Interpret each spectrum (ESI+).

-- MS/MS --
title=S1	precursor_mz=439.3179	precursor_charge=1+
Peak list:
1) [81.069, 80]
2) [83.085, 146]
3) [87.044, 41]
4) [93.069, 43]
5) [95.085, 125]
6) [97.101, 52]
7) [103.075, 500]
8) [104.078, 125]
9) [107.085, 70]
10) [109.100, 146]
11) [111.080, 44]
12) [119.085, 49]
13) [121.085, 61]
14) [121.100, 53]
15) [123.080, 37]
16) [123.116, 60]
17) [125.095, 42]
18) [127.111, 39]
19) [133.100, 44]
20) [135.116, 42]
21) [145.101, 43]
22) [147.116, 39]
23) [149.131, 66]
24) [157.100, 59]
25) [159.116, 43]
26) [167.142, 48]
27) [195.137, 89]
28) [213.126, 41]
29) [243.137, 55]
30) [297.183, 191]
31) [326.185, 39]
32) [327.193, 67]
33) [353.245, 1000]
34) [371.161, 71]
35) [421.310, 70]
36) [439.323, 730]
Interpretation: No annotation. tR 11.1 min.

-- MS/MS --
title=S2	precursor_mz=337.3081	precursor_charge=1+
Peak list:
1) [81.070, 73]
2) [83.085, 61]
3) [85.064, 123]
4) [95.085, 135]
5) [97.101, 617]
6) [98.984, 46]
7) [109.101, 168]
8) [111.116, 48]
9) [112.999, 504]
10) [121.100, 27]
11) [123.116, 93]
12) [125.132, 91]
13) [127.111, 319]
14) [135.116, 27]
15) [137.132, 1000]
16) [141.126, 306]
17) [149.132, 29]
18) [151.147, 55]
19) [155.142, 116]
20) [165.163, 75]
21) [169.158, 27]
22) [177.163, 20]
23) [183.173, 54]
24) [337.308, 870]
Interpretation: The ion is C22H41O2+. tR 11.2 min.
Annotated peaks: 81.070 C6H9+ | 83.085 C6H11+ | 85.064 C5H9O+ | 95.085 C7H11+ | 97.101 C7H13+ | 109.101 C8H13+ | 111.116 C8H15+ | 123.116 C9H15+ | 125.132 C9H17+ | 127.111 C8H15O+ | 137.132 C10H17+ | 141.126 C9H17O+ | 151.147 C11H19+ | 155.142 C10H19O+ | 165.163 C12H21+ | 183.173 C12H23O+ | 337.308 C22H41O2+ (precursor)

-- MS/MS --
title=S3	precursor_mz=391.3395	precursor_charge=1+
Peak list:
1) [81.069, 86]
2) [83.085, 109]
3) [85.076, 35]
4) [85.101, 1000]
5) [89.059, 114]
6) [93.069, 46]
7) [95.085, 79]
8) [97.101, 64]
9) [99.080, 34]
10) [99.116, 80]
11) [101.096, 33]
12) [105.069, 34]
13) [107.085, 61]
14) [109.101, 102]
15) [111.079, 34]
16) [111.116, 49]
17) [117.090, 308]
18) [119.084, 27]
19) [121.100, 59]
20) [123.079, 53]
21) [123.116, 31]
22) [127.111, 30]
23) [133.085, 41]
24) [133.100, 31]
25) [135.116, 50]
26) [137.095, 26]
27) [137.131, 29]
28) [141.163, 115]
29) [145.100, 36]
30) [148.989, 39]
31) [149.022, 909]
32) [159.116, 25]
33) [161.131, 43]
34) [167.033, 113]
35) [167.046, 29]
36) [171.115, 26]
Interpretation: Ion C22H47O5+, likely [M+H]+ of C22H46O5; structure open. tR 11.2 min.
Possible structures for C22H46O5 [M+H]+ (probability): 2-[2-[2-(2-tetradecoxyethoxy)ethoxy]ethoxy]ethanol, CCCCCCCCCCCCCCOCCOCCOCCOCCO, p=0.08 | CCCCCCCCCCOCC(C)OCC(C)OCC(C)OCC(C)O, p=0.04 | none of these, p=0.88
Annotated peaks: 81.069 C6H9+ | 83.085 C6H11+ | 85.101 C6H13+ | 93.069 C7H9+ | 95.085 C7H11+ | 97.101 C7H13+ | 99.116 C7H15+ | 107.085 C8H11+ | 109.101 C8H13+ | 111.116 C8H15+ | 117.090 C6H13O2+ | 121.100 C9H13+ | 123.079 C8H11O+ | 135.116 C10H15+ | 141.163 C10H21+ | 161.131 C12H17+

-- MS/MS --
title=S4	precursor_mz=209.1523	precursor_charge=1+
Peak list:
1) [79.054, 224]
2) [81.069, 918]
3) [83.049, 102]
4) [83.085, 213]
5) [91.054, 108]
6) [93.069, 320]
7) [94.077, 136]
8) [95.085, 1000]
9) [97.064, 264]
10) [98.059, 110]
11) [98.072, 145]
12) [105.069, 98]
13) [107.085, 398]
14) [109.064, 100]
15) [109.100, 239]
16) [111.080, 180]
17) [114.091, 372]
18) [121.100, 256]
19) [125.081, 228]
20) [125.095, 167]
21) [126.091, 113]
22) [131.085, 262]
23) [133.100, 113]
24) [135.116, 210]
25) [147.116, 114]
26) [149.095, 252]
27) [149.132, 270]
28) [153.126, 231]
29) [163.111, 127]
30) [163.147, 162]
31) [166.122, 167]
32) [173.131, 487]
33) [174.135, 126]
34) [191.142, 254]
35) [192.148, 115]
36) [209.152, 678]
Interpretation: The ion is C13H21O2+. tR 11.2 min.
Annotated peaks: 79.054 C6H7+ | 81.069 C6H9+ | 83.049 C5H7O+ | 83.085 C6H11+ | 91.054 C7H7+ | 93.069 C7H9+ | 95.085 C7H11+ | 97.064 C6H9O+ | 105.069 C8H9+ | 107.085 C8H11+ | 109.064 C7H9O+ | 109.100 C8H13+ | 111.080 C7H11O+ loss of C6H10O | 121.100 C9H13+ loss of C4H8O2 | 125.095 C8H13O+ loss of C5H8O | 131.085 C10H11+ loss of C3H10O2 | 133.100 C10H13+ loss of C3H8O2 | 135.116 C10H15+ loss of C3H6O2 | 147.116 C11H15+ loss of C2H6O2 | 149.095 C10H13O+ loss of C3H8O | 149.132 C11H17+ loss of C2H4O2 | 153.126 C10H17O+ loss of C3H4O | 163.111 C11H15O+ loss of C2H6O | 163.147 C12H19+ loss of CH2O2 | 173.131 C13H17+ loss of 2 H2O | 191.142 C13H19O+ loss of H2O | 209.152 C13H21O2+ (precursor)

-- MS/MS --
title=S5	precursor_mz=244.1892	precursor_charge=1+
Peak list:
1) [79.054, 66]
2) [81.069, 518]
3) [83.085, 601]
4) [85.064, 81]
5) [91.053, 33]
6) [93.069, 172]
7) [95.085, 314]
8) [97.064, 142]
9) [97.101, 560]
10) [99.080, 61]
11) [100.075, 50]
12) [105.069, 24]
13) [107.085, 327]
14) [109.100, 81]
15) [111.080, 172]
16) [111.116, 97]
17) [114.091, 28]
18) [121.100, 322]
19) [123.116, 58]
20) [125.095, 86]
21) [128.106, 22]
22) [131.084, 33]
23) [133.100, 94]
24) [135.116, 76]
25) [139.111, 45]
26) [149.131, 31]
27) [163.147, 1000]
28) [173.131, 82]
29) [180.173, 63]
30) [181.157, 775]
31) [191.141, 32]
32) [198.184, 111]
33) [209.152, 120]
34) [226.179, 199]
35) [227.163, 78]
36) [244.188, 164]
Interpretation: The ion is C13H26NO3+. tR 11.2 min.
Annotated peaks: 79.054 C6H7+ | 81.069 C6H9+ | 83.085 C6H11+ | 85.064 C5H9O+ | 93.069 C7H9+ | 95.085 C7H11+ | 97.064 C6H9O+ | 97.101 C7H13+ | 99.080 C6H11O+ | 100.075 C5H10NO+ | 107.085 C8H11+ | 109.100 C8H13+ | 111.080 C7H11O+ | 111.116 C8H15+ | 121.100 C9H13+ | 123.116 C9H15+ | 125.095 C8H13O+ | 133.100 C10H13+ | 135.116 C10H15+ | 139.111 C9H15O+ | 163.147 C12H19+ loss of CH7NO3 | 173.131 C13H17+ loss of H9NO3 | 180.173 C12H22N+ loss of CH2O2 + H2O | 181.157 C12H21O+ loss of CH5NO2 | 198.184 C12H24NO+ loss of CH2O2 | 209.152 C13H21O2+ loss of H2O + NH3 | 226.179 C13H24NO2+ loss of H2O | 227.163 C13H23O3+ loss of NH3 | 244.188 C13H26NO3+ (precursor)

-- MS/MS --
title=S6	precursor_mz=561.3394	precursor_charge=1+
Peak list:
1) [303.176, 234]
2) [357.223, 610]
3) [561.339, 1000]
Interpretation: Unknown. tR 11.2 min.

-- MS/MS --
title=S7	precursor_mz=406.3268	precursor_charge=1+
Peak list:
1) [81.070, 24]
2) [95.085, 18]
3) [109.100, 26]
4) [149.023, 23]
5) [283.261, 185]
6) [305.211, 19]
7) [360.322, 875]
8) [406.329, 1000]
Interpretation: Not annotated. tR 11.3 min.

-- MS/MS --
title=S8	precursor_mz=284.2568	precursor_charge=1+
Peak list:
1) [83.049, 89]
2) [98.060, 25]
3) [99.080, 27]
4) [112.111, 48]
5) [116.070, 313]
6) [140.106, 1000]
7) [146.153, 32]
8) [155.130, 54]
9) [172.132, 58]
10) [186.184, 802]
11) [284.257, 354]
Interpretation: Ion C17H34NO2+, likely [M+H]+ of C17H33NO2; structure open. tR 11.3 min.
Possible structures for C17H33NO2 [M+H]+ (probability): 2,2,6,6-tetramethyl-1-octoxypiperidin-4-one, CCCCCCCCON1C(C)(C)CC(=O)CC1(C)C, p=0.45 | 2,2,6,6-tetramethyl-1-octan-2-yloxypiperidin-4-one, CCCCCCC(C)ON1C(C)(C)CC(=O)CC1(C)C, p=0.03 | none of these, p=0.52
Annotated peaks: 83.049 C5H7O+ | 112.111 C7H14N+ | 116.070 C5H10NO2+ | 140.106 C8H14NO+ | 172.132 C9H18NO2+ | 186.184 C11H24NO+ loss of C6H10O | 284.257 C17H34NO2+ (precursor)

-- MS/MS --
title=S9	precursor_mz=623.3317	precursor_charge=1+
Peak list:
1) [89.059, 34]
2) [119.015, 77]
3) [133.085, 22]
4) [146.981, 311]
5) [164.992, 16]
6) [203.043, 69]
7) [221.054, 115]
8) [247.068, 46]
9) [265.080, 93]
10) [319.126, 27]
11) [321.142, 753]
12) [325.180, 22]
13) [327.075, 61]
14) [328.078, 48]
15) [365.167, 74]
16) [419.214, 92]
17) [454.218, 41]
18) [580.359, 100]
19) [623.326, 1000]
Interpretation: Unknown. tR 11.3 min.

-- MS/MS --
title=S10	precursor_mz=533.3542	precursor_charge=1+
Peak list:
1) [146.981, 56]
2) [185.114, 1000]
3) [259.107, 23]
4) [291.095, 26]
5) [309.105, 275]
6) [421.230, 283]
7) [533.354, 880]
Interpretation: Unassigned. tR 11.4 min.

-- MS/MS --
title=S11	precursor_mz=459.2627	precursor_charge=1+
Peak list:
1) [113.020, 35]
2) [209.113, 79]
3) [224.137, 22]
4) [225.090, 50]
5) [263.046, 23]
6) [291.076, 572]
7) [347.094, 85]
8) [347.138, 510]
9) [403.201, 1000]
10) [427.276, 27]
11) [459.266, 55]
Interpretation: No confident match or formula. tR 11.5 min.

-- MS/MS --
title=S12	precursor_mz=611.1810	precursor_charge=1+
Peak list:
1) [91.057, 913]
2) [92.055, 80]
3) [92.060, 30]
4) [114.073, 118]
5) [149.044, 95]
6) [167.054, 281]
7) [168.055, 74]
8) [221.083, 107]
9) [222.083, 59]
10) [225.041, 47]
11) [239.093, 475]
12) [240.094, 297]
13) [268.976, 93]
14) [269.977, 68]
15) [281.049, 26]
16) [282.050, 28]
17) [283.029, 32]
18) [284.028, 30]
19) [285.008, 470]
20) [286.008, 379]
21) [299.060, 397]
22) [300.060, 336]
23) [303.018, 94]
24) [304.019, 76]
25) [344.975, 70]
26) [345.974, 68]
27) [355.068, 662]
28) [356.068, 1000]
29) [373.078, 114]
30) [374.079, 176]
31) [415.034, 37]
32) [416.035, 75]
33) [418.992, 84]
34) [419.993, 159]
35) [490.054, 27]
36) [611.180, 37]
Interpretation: No annotation. tR 11.5 min.

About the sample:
Source given for the study: environmental samples
Mass spectrometer: Q Exactive
Study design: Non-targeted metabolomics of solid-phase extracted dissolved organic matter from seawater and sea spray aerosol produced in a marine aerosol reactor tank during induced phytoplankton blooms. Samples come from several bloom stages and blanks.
Preparation in this study: PPL solid-phase extraction of seawater and aerosol samples, methanol elution, LC-MS on Q Exactive.
Sample: extract: PPL solid-phase extraction, methanol elution; time: bloom 2B
Data set: IIN - MART2018 Sea Spray Aerosol
Repository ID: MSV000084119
